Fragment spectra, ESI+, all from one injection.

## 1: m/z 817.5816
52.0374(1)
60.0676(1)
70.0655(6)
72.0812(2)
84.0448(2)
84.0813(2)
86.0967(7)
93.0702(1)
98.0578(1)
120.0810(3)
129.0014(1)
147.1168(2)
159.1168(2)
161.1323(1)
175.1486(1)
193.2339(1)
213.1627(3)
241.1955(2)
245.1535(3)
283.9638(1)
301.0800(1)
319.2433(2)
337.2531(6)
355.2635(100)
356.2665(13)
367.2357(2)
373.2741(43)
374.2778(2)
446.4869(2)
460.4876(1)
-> Ion formula C48H81O10+; adduct and structure open. It comes off at 4.9 min.
Possible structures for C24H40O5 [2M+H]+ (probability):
0.30 cholic acid, CC(CCC(=O)O)C1CCC2C3C(O)CC4CC(O)CCC4(C)C3CC(O)C12C
0.70 something else
Annotated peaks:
337.2531 C24H33O+
355.2635 C24H35O2+
373.2741 C24H37O3+

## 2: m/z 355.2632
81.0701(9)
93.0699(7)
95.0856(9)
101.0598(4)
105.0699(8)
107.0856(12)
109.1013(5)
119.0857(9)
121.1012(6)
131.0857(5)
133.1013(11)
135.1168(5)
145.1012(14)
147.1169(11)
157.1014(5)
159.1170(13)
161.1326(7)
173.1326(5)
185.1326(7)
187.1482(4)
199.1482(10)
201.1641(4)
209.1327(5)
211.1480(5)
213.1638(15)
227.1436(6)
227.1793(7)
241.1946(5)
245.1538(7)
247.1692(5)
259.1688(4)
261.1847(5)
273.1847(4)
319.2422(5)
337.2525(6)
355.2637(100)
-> Ion formula C24H35O2+; adduct and structure open. Class: Steroids and steroid derivatives. Possibly formed in the source. It comes off at 4.9 min.
Annotated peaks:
81.0701 C6H9+
93.0699 C7H9+
95.0856 C7H11+
101.0598 C5H9O2+
105.0699 C8H9+
107.0856 C8H11+
109.1013 C8H13+
119.0857 C9H11+
121.1012 C9H13+
131.0857 C10H11+
133.1013 C10H13+
135.1168 C10H15+
145.1012 C11H13+
147.1169 C11H15+
157.1014 C12H13+
159.1170 C12H15+
161.1326 C12H17+
173.1326 C13H17+
185.1326 C14H17+
187.1482 C14H19+
199.1482 C15H19+
201.1641 C15H21+
209.1327 C16H17+
211.1480 C16H19+
213.1638 C16H21+
227.1436 C16H19O+
227.1793 C17H23+
241.1946 C18H25+
245.1538 C16H21O2+
247.1692 C16H23O2+
259.1688 C17H23O2+ (loss of C7H12)
261.1847 C17H25O2+ (loss of C7H10)
273.1847 C18H25O2+ (loss of C6H10)
319.2422 C24H31+ (loss of 2 H2O)
337.2525 C24H33O+ (loss of H2O)
355.2637 precursor

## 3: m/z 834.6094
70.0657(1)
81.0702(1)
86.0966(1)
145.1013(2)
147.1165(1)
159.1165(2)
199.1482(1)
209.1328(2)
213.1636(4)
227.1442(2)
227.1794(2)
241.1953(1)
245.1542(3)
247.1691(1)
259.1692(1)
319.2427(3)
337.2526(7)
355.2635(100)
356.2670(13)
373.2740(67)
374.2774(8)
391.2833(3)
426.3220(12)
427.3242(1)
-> Ion formula C48H84NO10+; adduct and structure open. It comes off at 4.9 min.
Annotated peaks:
337.2526 C24H33O+
355.2635 C24H35O2+
373.2740 C24H37O3+
426.3220 C24H44NO5+

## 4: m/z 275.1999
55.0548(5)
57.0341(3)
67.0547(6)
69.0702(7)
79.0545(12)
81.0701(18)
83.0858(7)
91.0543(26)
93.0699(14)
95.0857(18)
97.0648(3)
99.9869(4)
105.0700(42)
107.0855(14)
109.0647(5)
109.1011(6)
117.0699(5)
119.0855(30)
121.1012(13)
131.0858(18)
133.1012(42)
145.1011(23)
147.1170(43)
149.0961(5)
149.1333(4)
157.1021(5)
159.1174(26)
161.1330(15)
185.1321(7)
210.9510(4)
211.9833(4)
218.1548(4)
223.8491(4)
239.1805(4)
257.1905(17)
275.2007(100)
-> Ion formula C18H27O2+; adduct and structure open. It comes off at 4.7 min.
Annotated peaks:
55.0548 C4H7+
57.0341 C3H5O+
67.0547 C5H7+
69.0702 C5H9+
79.0545 C6H7+
81.0701 C6H9+
83.0858 C6H11+
91.0543 C7H7+
93.0699 C7H9+
95.0857 C7H11+
97.0648 C6H9O+
105.0700 C8H9+
107.0855 C8H11+
109.0647 C7H9O+
109.1011 C8H13+
117.0699 C9H9+
119.0855 C9H11+
121.1012 C9H13+
131.0858 C10H11+
133.1012 C10H13+
145.1011 C11H13+
147.1170 C11H15+
149.0961 C10H13O+
149.1333 C11H17+
157.1021 C12H13+
159.1174 C12H15+
161.1330 C12H17+
185.1321 C14H17+ (loss of C4H10O2)
239.1805 C18H23+ (loss of 2 H2O)
257.1905 C18H25O+ (loss of H2O)
275.2007 precursor

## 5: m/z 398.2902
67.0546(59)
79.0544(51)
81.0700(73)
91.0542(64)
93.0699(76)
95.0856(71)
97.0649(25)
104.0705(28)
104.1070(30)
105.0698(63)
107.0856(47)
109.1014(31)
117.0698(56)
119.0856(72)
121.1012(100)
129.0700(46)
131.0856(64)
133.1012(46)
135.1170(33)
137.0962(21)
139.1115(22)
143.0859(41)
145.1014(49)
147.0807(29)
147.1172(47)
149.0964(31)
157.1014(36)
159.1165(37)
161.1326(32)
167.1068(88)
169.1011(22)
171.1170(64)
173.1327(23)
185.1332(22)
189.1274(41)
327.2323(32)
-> Ion formula C22H40NO5+; adduct and structure open. It comes off at 5.0 min.
Annotated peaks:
67.0546 C5H7+
79.0544 C6H7+
81.0700 C6H9+
91.0542 C7H7+
93.0699 C7H9+
95.0856 C7H11+
97.0649 C6H9O+
105.0698 C8H9+
107.0856 C8H11+
109.1014 C8H13+
117.0698 C9H9+
119.0856 C9H11+
121.1012 C9H13+
129.0700 C10H9+
131.0856 C10H11+
133.1012 C10H13+
135.1170 C10H15+
137.0962 C9H13O+
139.1115 C9H15O+
143.0859 C11H11+
145.1014 C11H13+
147.0807 C10H11O+
147.1172 C11H15+
149.0964 C10H13O+
157.1014 C12H13+
159.1165 C12H15+
161.1326 C12H17+
167.1068 C10H15O2+
169.1011 C13H13+
171.1170 C13H15+
173.1327 C13H17+
185.1332 C14H17+
189.1274 C13H17O+
327.2323 C22H31O2+ (loss of H9NO3)

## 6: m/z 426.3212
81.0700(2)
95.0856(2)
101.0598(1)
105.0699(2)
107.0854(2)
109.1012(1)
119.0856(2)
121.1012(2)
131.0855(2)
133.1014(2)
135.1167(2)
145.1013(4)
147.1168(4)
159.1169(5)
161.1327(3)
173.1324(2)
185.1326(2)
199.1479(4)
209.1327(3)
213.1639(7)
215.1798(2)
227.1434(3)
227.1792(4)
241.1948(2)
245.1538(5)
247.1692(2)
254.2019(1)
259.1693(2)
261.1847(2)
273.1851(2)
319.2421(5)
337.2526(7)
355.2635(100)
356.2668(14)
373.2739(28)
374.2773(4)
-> C24H40O5, seen as [M+NH4]+. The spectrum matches cholic acid, C1CC(C(C)CCC(=O)O)C2(C)C(O)CC3C(C(O)CC4CC(O)CCC43C)C12 (MSI level 2). It comes off at 4.9 min.
Annotated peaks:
81.0700 C6H9+
95.0856 C7H11+
101.0598 C5H9O2+ (*C(C)CCC(=O)O)
105.0699 C8H9+
107.0854 C8H11+
119.0856 C9H11+
121.1012 C9H13+
131.0855 C10H11+
133.1014 C10H13+
135.1167 C10H15+
145.1013 C11H13+
147.1168 C11H15+
159.1169 C12H15+
161.1327 C12H17+
173.1324 C13H17+
185.1326 C14H17+
199.1479 C15H19+
209.1327 C16H17+
213.1639 C16H21+
227.1434 C16H19O+
227.1792 C17H23+
337.2526 C24H33O+ (loss of H11NO4)
355.2635 C24H35O2+ (loss of H9NO3)
373.2739 C24H37O3+ (loss of 2 H2O + NH3)

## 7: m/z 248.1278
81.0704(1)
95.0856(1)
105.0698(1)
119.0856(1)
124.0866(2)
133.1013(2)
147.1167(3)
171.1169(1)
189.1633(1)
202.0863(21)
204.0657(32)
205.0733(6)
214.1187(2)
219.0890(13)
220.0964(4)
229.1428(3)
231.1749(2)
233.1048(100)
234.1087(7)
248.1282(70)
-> Likely formula C14H17NO3 ([M+H]+, ion C14H18NO3+). It comes off at 4.8 min.
Annotated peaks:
202.0863 C12H12NO2+ (loss of C2H6O)
204.0657 C11H10NO3+ (loss of C3H8)
219.0890 C12H13NO3+•
220.0964 C12H14NO3+ (loss of C2H4)
233.1048 C13H15NO3+•
248.1282 precursor

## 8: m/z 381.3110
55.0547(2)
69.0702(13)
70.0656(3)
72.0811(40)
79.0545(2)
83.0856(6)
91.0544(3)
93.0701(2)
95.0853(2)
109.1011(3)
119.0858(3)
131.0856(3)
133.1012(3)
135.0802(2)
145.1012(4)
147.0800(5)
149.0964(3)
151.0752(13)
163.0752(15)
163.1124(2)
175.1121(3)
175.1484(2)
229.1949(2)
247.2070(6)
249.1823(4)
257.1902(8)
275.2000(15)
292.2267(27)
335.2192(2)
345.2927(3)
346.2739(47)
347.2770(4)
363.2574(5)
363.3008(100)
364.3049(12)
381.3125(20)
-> Likely formula C22H40N2O3 ([M+H]+, ion C22H41N2O3+). It comes off at 4.8 min.
Annotated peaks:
69.0702 C5H9+
72.0811 C4H10N+
83.0856 C6H11+
147.0800 C10H11O+
151.0752 C9H11O2+
163.0752 C10H11O2+
247.2070 C17H27O+
292.2267 C18H30NO2+ (loss of C4H11NO)
346.2739 C22H36NO2+ (loss of H2O + NH3)
363.3008 C22H39N2O2+ (loss of H2O)
381.3125 precursor

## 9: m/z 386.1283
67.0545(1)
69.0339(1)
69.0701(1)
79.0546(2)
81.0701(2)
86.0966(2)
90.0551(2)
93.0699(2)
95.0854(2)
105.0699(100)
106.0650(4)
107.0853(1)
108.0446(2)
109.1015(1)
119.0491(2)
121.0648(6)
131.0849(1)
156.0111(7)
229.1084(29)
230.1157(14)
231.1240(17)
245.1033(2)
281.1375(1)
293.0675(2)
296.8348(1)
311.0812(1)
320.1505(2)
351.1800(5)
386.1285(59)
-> Likely formula C18H19N5O3S ([M+H]+, ion C18H20N5O3S+). It comes off at 5.1 min.
Annotated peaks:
105.0699 C8H9+
106.0650 C7H8N+
121.0648 C8H9O+
156.0111 C6H6NO2S+
229.1084 C12H13N4O+
230.1157 C12H14N4O+•
231.1240 C12H15N4O+
386.1285 precursor

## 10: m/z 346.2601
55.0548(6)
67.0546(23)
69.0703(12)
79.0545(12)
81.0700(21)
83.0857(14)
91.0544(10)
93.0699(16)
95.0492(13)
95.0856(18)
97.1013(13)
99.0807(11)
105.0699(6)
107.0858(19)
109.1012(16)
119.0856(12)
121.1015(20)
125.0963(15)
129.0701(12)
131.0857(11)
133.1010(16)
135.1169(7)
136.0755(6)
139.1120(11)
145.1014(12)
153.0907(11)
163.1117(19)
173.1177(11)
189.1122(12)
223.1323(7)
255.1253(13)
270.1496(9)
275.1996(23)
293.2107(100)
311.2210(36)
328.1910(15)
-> Likely formula C18H32O5 ([M+NH4]+, ion C18H36NO5+). Class: Fatty Acyls. It comes off at 5.2 min.
Annotated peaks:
55.0548 C4H7+
67.0546 C5H7+
69.0703 C5H9+
79.0545 C6H7+
81.0700 C6H9+
83.0857 C6H11+
91.0544 C7H7+
93.0699 C7H9+
95.0492 C6H7O+
95.0856 C7H11+
97.1013 C7H13+
99.0807 C6H11O+
105.0699 C8H9+
107.0858 C8H11+
109.1012 C8H13+
119.0856 C9H11+
121.1015 C9H13+
125.0963 C8H13O+
129.0701 C10H9+
131.0857 C10H11+
133.1010 C10H13+
135.1169 C10H15+
139.1120 C9H15O+
145.1014 C11H13+
153.0907 C9H13O2+
163.1117 C11H15O+
173.1177 C9H17O3+
189.1122 C9H17O4+
275.1996 C18H27O2+ (loss of H9NO3)
293.2107 C18H29O3+ (loss of 2 H2O + NH3)
311.2210 C18H31O4+ (loss of H2O + NH3)

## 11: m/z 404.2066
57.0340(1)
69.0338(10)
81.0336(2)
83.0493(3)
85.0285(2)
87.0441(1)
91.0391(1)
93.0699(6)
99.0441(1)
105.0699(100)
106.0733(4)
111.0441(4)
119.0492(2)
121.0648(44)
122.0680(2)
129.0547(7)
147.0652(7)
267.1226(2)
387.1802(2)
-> Likely formula C22H26O6 ([M+NH4]+, ion C22H30NO6+). It comes off at 5.1 min.
Possible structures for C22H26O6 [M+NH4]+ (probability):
0.47 Cc1ccc(C2OC3COC(c4ccc(C)cc4)OC3C(C(O)CO)O2)cc1
0.09 Cc1ccc(C2OCC(C(O)C(O)C3COC(c4ccc(C)cc4)O3)O2)cc1
0.04 Cc1ccccc1C1OC2COC(c3ccccc3C)OC2C(C(O)CO)O1
0.03 Cc1ccc(C2OCC(C3OC(c4ccc(C)cc4)OC3C(O)CO)O2)cc1
0.37 something else
Annotated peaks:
69.0338 C4H5O+
93.0699 C7H9+
105.0699 C8H9+
121.0648 C8H9O+
129.0547 C6H9O3+
147.0652 C6H11O4+

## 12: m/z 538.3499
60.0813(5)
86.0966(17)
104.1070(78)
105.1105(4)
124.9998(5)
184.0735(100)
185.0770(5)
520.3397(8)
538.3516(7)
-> [M+H]+ of LPC 18:1;O, C26H52NO8P. It comes off at 5.1 min.
Annotated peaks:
60.0813 C3H10N+
86.0966 C5H12N+
104.1070 C5H14NO+
124.9998 C2H6O4P+
184.0735 C5H15NO4P+
520.3397 C26H51NO7P+ (loss of H2O)
538.3516 precursor

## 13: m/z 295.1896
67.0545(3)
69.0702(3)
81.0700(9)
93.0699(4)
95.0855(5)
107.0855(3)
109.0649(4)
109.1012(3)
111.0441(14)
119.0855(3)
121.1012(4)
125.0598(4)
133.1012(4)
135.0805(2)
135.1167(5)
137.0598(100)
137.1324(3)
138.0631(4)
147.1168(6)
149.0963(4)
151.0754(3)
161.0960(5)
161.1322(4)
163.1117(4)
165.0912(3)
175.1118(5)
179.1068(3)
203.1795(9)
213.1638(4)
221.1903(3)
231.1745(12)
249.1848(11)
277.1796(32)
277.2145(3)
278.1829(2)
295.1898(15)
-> Ion formula C17H27O4+; adduct and structure open. It comes off at 5.0 min.
Annotated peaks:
81.0700 C6H9+
95.0855 C7H11+
111.0441 C6H7O2+
121.1012 C9H13+
133.1012 C10H13+
135.1167 C10H15+
137.0598 C8H9O2+
147.1168 C11H15+
161.0960 C11H13O+
175.1118 C12H15O+
203.1795 C15H23+ (loss of C2H4O4)
213.1638 C16H21+ (loss of CH6O4)
231.1745 C16H23O+ (loss of CH2O2 + H2O)
249.1848 C16H25O2+ (loss of CH2O2)
277.1796 C17H25O3+ (loss of H2O)
295.1898 precursor

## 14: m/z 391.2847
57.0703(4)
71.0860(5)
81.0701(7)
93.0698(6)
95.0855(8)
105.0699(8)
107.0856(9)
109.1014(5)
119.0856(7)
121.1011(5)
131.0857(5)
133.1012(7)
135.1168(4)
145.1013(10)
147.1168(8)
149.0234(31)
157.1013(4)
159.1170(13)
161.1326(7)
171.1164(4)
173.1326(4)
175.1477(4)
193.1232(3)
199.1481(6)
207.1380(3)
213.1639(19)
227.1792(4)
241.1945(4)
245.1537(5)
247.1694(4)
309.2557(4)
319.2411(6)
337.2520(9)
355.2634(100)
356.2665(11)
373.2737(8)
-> Putatively cholic acid (C24H40O5, [M+H-H2O]+): CC(CCC(=O)O)C1CCC2C3C(O)CC4CC(O)CCC4(C)C3CC(O)C12C. Compound class: Lipids and lipid-like molecules / Steroids and steroid derivatives. It comes off at 4.9 min.
Annotated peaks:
71.0860 C5H11+
81.0701 C6H9+
93.0698 C7H9+
95.0855 C7H11+
105.0699 C8H9+
107.0856 C8H11+
109.1014 C8H13+
119.0856 C9H11+
121.1011 C9H13+
131.0857 C10H11+
133.1012 C10H13+
135.1168 C10H15+
145.1013 C11H13+
147.1168 C11H15+
149.0234 C8H5O3+
157.1013 C12H13+
159.1170 C12H15+
161.1326 C12H17+
171.1164 C13H15+
173.1326 C13H17+
175.1477 C13H19+
193.1232 C12H17O2+
199.1481 C15H19+
213.1639 C16H21+
227.1792 C17H23+
241.1945 C18H25+
245.1537 C16H21O2+
319.2411 C24H31+ (loss of H8O4)
337.2520 C24H33O+ (loss of 3 H2O)
355.2634 C24H35O2+ (loss of 2 H2O)
373.2737 C24H37O3+ (loss of H2O)

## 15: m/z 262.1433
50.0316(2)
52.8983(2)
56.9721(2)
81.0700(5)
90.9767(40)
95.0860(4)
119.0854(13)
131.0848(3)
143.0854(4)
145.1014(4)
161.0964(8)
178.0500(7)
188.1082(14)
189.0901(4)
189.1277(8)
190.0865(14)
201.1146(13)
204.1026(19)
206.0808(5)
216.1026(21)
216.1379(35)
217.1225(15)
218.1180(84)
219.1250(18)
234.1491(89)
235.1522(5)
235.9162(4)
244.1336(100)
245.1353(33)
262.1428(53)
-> Likely formula C15H19NO3 ([M+H]+, ion C15H20NO3+). It comes off at 5.1 min.
Annotated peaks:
81.0700 C6H9+
119.0854 C9H11+
145.1014 C11H13+
161.0964 C11H13O+
178.0500 C9H8NO3+ (loss of C6H12)
189.0901 C12H13O2+ (loss of C3H7NO)
189.1277 C13H17O+ (loss of C2H3NO2)
190.0865 C11H12NO2+ (loss of C4H8O)
201.1146 C13H15NO+•
204.1026 C12H14NO2+ (loss of C3H6O)
206.0808 C11H12NO3+ (loss of C4H8)
216.1026 C13H14NO2+ (loss of C2H6O)
216.1379 C14H18NO+ (loss of CH2O2)
217.1225 C14H17O2+ (loss of CH3NO)
218.1180 C13H16NO2+ (loss of C2H4O)
219.1250 C13H17NO2+•
234.1491 C14H20NO2+ (loss of CO)
244.1336 C15H18NO2+ (loss of H2O)
262.1428 precursor

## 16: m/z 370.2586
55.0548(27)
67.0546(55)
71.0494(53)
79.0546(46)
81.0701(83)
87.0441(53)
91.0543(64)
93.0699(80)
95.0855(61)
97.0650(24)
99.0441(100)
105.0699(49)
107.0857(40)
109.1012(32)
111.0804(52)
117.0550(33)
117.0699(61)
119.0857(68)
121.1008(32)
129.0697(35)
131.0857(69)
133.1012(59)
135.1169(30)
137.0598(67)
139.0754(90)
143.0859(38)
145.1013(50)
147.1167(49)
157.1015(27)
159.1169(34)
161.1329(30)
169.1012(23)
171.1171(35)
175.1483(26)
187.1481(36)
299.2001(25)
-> Ion formula C20H36NO5+; adduct and structure open. It comes off at 4.7 min.
Annotated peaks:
55.0548 C4H7+
67.0546 C5H7+
71.0494 C4H7O+
79.0546 C6H7+
81.0701 C6H9+
87.0441 C4H7O2+
91.0543 C7H7+
93.0699 C7H9+
95.0855 C7H11+
97.0650 C6H9O+
99.0441 C5H7O2+
105.0699 C8H9+
107.0857 C8H11+
109.1012 C8H13+
111.0804 C7H11O+
117.0550 C5H9O3+
117.0699 C9H9+
119.0857 C9H11+
121.1008 C9H13+
129.0697 C10H9+
131.0857 C10H11+
133.1012 C10H13+
135.1169 C10H15+
137.0598 C8H9O2+
139.0754 C8H11O2+
143.0859 C11H11+
145.1013 C11H13+
147.1167 C11H15+
157.1015 C12H13+
159.1169 C12H15+
161.1329 C12H17+
169.1012 C13H13+
171.1171 C13H15+
175.1483 C13H19+
187.1481 C14H19+
299.2001 C20H27O2+ (loss of H9NO3)

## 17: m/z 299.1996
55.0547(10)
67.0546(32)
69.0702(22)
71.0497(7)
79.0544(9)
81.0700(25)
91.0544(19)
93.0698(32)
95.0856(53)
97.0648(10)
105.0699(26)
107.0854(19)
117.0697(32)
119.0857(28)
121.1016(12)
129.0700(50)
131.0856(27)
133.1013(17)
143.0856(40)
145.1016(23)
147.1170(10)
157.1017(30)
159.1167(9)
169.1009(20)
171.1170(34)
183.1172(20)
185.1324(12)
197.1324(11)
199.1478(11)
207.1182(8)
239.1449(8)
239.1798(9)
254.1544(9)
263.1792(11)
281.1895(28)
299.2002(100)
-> Ion formula C20H27O2+; adduct and structure open. It comes off at 5.0 min.
Annotated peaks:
55.0547 C4H7+
67.0546 C5H7+
69.0702 C5H9+
71.0497 C4H7O+
79.0544 C6H7+
81.0700 C6H9+
91.0544 C7H7+
93.0698 C7H9+
95.0856 C7H11+
97.0648 C6H9O+
105.0699 C8H9+
107.0854 C8H11+
117.0697 C9H9+
119.0857 C9H11+
121.1016 C9H13+
129.0700 C10H9+
131.0856 C10H11+
133.1013 C10H13+
143.0856 C11H11+
145.1016 C11H13+
147.1170 C11H15+
157.1017 C12H13+
159.1167 C12H15+
169.1009 C13H13+
171.1170 C13H15+
183.1172 C14H15+
185.1324 C14H17+
197.1324 C15H17+
199.1478 C15H19+
239.1798 C18H23+ (loss of C2H4O2)
263.1792 C20H23+ (loss of 2 H2O)
281.1895 C20H25O+ (loss of H2O)
299.2002 precursor

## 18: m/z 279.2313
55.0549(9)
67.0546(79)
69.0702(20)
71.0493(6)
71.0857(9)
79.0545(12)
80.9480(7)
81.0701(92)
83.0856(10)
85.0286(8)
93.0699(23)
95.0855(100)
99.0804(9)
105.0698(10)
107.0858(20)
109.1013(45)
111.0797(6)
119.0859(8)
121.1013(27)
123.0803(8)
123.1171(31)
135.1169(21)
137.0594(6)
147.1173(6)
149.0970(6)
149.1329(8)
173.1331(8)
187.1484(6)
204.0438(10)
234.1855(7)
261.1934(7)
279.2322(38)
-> Ion formula C18H31O2+; adduct and structure open. Class: Fatty Acyls. It comes off at 5.1 min.
Annotated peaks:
55.0549 C4H7+
67.0546 C5H7+
69.0702 C5H9+
71.0493 C4H7O+
71.0857 C5H11+
79.0545 C6H7+
81.0701 C6H9+
83.0856 C6H11+
85.0286 C4H5O2+
93.0699 C7H9+
95.0855 C7H11+
99.0804 C6H11O+
105.0698 C8H9+
107.0858 C8H11+
109.1013 C8H13+
111.0797 C7H11O+
119.0859 C9H11+
121.1013 C9H13+
123.0803 C8H11O+
123.1171 C9H15+
135.1169 C10H15+
137.0594 C8H9O2+
147.1173 C11H15+
149.0970 C10H13O+
149.1329 C11H17+
279.2322 precursor
